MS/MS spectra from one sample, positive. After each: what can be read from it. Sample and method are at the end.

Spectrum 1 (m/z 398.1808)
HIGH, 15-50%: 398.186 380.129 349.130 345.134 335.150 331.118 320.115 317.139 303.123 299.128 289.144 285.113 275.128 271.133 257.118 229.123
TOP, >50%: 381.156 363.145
C19H28NO8+; most likely C19H24O8 as [M+NH4]+. No structure assigned. Confidence 0.98. Elutes at 5.0 min.

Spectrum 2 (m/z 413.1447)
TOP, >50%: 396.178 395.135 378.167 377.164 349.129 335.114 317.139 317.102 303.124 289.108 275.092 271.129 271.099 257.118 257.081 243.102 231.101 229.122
C19H25O10+; most likely C19H24O10 as [M+H]+. No structure assigned. Confidence 0.96. Elutes at 5.0 min.

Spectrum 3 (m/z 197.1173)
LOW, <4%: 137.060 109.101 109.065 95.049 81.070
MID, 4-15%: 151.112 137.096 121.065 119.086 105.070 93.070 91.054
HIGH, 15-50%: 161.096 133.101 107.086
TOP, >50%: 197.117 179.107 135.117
[M+H]+, C11H16O3, CC1(C)CC(O)CC2(C)OC(=O)C=C12, Loliolide [level 2]. Belongs to Benzofurans. Elutes at 5.0 min.

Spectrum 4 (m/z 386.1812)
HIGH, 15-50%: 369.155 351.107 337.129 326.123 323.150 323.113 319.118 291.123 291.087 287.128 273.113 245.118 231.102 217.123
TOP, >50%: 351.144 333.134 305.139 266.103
Assigned ions: 351.144 C18H23O7+, 333.134 C18H21O6+. Composition C18H28NO8+; not identified further. Confidence 1.00. Elutes at 5.0 min.

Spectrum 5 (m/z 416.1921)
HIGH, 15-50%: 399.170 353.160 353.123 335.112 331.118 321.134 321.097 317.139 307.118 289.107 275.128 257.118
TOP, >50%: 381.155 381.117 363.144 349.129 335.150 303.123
C19H30NO9+; most likely C19H26O9 as [M+NH4]+. No structure assigned. Confidence 0.97. Elutes at 5.0 min.

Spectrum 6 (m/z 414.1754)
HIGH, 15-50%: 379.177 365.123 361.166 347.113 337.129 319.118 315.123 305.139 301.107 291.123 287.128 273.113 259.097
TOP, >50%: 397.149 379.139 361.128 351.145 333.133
Fragment formulas: 379.139 C19H23O8+, 333.133 C18H21O6+. C19H28NO9+; most likely C19H24O9 as [M+NH4]+. No structure assigned. Confidence 0.97. Elutes at 5.0 min.

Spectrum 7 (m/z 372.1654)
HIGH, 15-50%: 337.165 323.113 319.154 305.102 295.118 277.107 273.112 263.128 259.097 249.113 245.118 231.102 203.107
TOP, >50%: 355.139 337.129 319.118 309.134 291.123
C17H26NO8+; most likely C17H22O8 as [M+NH4]+. No structure assigned. Confidence 0.98. Elutes at 4.9 min.

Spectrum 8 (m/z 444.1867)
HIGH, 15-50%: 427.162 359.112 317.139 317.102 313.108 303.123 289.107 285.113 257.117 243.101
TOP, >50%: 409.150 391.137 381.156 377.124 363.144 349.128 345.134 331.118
C20H30NO10+; most likely C20H26O10 as [M+NH4]+. No structure assigned. Confidence 0.98. Elutes at 5.0 min.

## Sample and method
Source given for the study: environmental samples
Instrument: Q Exactive
Preparation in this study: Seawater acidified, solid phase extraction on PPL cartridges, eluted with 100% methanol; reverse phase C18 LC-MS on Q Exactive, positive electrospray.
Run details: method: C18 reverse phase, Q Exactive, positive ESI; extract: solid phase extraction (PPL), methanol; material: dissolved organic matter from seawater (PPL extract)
Title: Lab ETNP 2017 and 2018
Keywords: DOM, marine metabolomes
